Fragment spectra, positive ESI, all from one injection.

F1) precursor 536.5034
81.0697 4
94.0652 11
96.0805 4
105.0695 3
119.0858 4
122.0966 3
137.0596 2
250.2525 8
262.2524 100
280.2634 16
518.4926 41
Ion C34H66NO3+, likely [M+H]+ of C34H65NO3; structure open. Estimated probability 0.95. RT = 21.6 min.
Peaks: 94.0652 = C6H8N+; 119.0858 = C9H11+; 250.2525 = C17H32N+; 262.2524 = C18H32N+; 280.2634 = C18H34NO+; 518.4926 = C34H64NO2+ loss of H2O

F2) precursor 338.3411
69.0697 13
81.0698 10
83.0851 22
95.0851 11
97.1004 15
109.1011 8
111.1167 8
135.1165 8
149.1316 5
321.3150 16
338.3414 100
[M+H]+ of C22H43NO. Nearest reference: FA 22:1 amide; the fit is partial. Class: fatty acid amide. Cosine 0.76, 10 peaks. RT = 20.9 min.
Peaks: 69.0697 = C5H9+; 81.0698 = C6H9+; 83.0851 = C6H11+; 95.0851 = C7H11+; 97.1004 = C7H13+; 109.1011 = C8H13+; 111.1167 = C8H15+; 135.1165 = C10H15+; 149.1316 = C11H17+; 321.3150 = C22H41O+ loss of NH3; 338.3414 = precursor

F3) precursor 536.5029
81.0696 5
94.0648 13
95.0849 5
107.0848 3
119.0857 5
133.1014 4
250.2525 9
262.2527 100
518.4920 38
Ion C34H66NO3+, likely [M+H]+ of C34H65NO3; structure open. Estimated probability 0.94. RT = 21.5 min.
Peaks: 81.0696 = C6H9+; 94.0648 = C6H8N+; 95.0849 = C7H11+; 119.0857 = C9H11+; 250.2525 = C17H32N+; 262.2527 = C18H32N+; 518.4920 = C34H64NO2+ loss of H2O

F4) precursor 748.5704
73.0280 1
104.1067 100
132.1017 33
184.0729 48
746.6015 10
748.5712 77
No confident match or formula. RT = 21.3 min

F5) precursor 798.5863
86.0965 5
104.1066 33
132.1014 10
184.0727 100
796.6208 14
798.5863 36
Unassigned. RT = 21.0 min

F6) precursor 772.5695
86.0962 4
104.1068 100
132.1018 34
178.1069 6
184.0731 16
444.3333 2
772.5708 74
Best ion formula, uncertain: C46H78NO8+. RT = 21.0 min.
Peaks: 86.0962 = C5H12N+; 104.1068 = C5H14NO+; 132.1018 = C6H14NO2+; 178.1069 = C7H16NO4+; 772.5708 = precursor

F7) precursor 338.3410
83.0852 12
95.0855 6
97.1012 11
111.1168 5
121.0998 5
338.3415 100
The ion is C22H44NO+. Estimated probability 1.00. RT = 21.2 min.
Peaks: 83.0852 = C6H11+; 95.0855 = C7H11+; 97.1012 = C7H13+; 111.1168 = C8H15+; 338.3415 = precursor

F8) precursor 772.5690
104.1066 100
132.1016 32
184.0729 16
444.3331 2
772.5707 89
Best ion formula, uncertain: C46H78NO8+. RT = 21.1 min.
Peaks: 104.1066 = C5H14NO+; 132.1016 = C6H14NO2+; 772.5707 = precursor

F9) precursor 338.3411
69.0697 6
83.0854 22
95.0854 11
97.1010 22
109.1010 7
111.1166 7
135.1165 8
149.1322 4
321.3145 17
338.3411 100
Tentative: FA 22:1 amide (C22H43NO, [M+H]+). Class: fatty acid amide. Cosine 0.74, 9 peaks. RT = 21.2 min.
Peaks: 69.0697 = C5H9+; 83.0854 = C6H11+; 95.0854 = C7H11+; 97.1010 = C7H13+; 109.1010 = C8H13+; 111.1166 = C8H15+; 135.1165 = C10H15+; 149.1322 = C11H17+; 321.3145 = C22H41O+ loss of NH3; 338.3411 = precursor

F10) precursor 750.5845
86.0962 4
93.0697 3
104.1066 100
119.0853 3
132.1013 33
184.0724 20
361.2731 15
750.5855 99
The ion is C44H80NO8+. Likely class: Glycerolipids. Estimated probability 0.99. RT = 22.3 min.
Peaks: 86.0962 = C5H12N+; 104.1066 = C5H14NO+; 132.1013 = C6H14NO2+; 361.2731 = C23H37O3+; 750.5855 = precursor

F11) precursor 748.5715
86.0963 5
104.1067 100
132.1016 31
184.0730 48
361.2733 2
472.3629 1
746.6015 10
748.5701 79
No annotation. RT = 21.3 min

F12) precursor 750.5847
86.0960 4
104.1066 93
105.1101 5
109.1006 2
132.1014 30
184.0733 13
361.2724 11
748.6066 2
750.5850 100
The ion is C44H80NO8+. Likely class: Glycerolipids. Estimated probability 0.99. RT = 22.1 min.
Peaks: 86.0960 = C5H12N+; 104.1066 = C5H14NO+; 132.1014 = C6H14NO2+; 361.2724 = C23H37O3+; 750.5850 = precursor

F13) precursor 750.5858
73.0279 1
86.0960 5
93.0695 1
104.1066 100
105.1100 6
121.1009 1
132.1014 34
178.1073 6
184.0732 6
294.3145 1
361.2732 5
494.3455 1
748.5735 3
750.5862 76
The ion is C44H80NO8+. Likely class: Glycerolipids. Estimated probability 0.99. RT = 21.8 min.
Peaks: 86.0960 = C5H12N+; 104.1066 = C5H14NO+; 132.1014 = C6H14NO2+; 178.1073 = C7H16NO4+; 361.2732 = C23H37O3+; 750.5862 = precursor

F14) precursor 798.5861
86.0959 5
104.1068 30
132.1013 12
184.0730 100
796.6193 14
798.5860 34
No confident match or formula. RT = 21.0 min

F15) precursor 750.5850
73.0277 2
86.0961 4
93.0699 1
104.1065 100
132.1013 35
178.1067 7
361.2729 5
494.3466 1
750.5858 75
The ion is C44H80NO8+. Likely class: Glycerolipids. Estimated probability 0.99. RT = 21.9 min.
Peaks: 86.0961 = C5H12N+; 104.1065 = C5H14NO+; 132.1013 = C6H14NO2+; 178.1067 = C7H16NO4+; 361.2729 = C23H37O3+; 750.5858 = precursor

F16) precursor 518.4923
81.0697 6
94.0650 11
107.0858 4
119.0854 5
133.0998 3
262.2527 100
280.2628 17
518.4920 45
Ion C34H64NO2+, likely [M+H-H2O]+ of C34H65NO3; structure open. Estimated probability 0.96. RT = 21.4 min.
Peaks: 81.0697 = C6H9+; 94.0650 = C6H8N+; 119.0854 = C9H11+; 262.2527 = C18H32N+; 280.2628 = C18H34NO+; 518.4920 = precursor

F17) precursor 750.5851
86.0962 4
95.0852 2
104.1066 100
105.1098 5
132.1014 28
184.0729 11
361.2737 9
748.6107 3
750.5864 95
The ion is C44H80NO8+. Likely class: Glycerolipids. Estimated probability 0.99. RT = 22.1 min.
Peaks: 104.1066 = C5H14NO+; 132.1014 = C6H14NO2+; 361.2737 = C23H37O3+; 750.5864 = precursor

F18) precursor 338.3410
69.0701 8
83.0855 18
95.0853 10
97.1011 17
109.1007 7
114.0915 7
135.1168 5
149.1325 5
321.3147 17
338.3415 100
Tentative: FA 22:1 amide (C22H43NO, [M+H]+). (fatty acid amide). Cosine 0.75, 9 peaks. RT = 21.0 min.
Peaks: 69.0701 = C5H9+; 83.0855 = C6H11+; 95.0853 = C7H11+; 97.1011 = C7H13+; 109.1007 = C8H13+; 114.0915 = C6H12NO+; 135.1168 = C10H15+; 149.1325 = C11H17+; 321.3147 = C22H41O+ loss of NH3; 338.3415 = precursor

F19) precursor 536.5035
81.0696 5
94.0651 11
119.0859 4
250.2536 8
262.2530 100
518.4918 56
Ion C34H66NO3+, likely [M+H]+ of C34H65NO3; structure open. Estimated probability 1.00. RT = 21.5 min.
Peaks: 81.0696 = C6H9+; 94.0651 = C6H8N+; 119.0859 = C9H11+; 250.2536 = C17H32N+; 262.2530 = C18H32N+; 518.4918 = C34H64NO2+ loss of H2O

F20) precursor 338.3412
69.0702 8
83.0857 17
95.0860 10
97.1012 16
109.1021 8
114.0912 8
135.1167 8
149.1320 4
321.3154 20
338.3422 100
[M+H]+ of C22H43NO. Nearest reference: FA 22:1 amide; the fit is partial. Double-bond position and branching are not determined. Belongs to fatty acid amide. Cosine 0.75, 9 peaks. RT = 21.0 min.
Peaks: 69.0702 = C5H9+; 83.0857 = C6H11+; 95.0860 = C7H11+; 97.1012 = C7H13+; 114.0912 = C6H12NO+; 135.1167 = C10H15+; 149.1320 = C11H17+; 321.3154 = C22H41O+ loss of NH3; 338.3422 = precursor

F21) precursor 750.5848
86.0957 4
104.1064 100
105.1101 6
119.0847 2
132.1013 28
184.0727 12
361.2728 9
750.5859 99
The ion is C44H80NO8+. Likely class: Glycerolipids. Estimated probability 0.99. RT = 22.1 min.
Peaks: 104.1064 = C5H14NO+; 132.1013 = C6H14NO2+; 361.2728 = C23H37O3+; 750.5859 = precursor

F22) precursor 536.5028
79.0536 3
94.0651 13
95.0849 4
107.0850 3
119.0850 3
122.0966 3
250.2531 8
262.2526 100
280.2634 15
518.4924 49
Ion C34H66NO3+, likely [M+H]+ of C34H65NO3; structure open. Estimated probability 0.95. RT = 21.3 min.
Peaks: 94.0651 = C6H8N+; 95.0849 = C7H11+; 250.2531 = C17H32N+; 262.2526 = C18H32N+; 280.2634 = C18H34NO+; 518.4924 = C34H64NO2+ loss of H2O

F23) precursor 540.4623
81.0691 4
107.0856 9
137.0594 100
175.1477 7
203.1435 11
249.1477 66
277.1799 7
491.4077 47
Best ion formula, uncertain: C32H62NO5+. Estimated probability 0.70. RT = 21.2 min.
Peaks: 81.0691 = C6H9+; 107.0856 = C8H11+; 137.0594 = C8H9O2+; 175.1477 = C13H19+; 203.1435 = C14H19O+; 249.1477 = C15H21O3+; 277.1799 = C17H25O3+; 491.4077 = C31H55O4+ loss of CH7NO

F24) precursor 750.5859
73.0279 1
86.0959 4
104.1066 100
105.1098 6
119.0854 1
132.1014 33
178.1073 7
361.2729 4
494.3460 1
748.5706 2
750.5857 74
The ion is C44H80NO8+. Likely class: Glycerolipids. Estimated probability 0.99. RT = 21.9 min.
Peaks: 86.0959 = C5H12N+; 104.1066 = C5H14NO+; 132.1014 = C6H14NO2+; 178.1073 = C7H16NO4+; 750.5857 = precursor

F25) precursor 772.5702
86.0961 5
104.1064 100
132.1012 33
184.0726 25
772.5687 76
Best ion formula, uncertain: C46H78NO8+. RT = 20.8 min.
Peaks: 86.0961 = C5H12N+; 104.1064 = C5H14NO+; 132.1012 = C6H14NO2+; 772.5687 = precursor

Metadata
Source: Orbicella faveolata
MS platform: impact II
Preparation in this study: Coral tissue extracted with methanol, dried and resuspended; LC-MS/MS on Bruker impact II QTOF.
Time: Fall
Health: healthy (SCTLD absent)
Setting: ECA
Material: coral tissue extract
Study: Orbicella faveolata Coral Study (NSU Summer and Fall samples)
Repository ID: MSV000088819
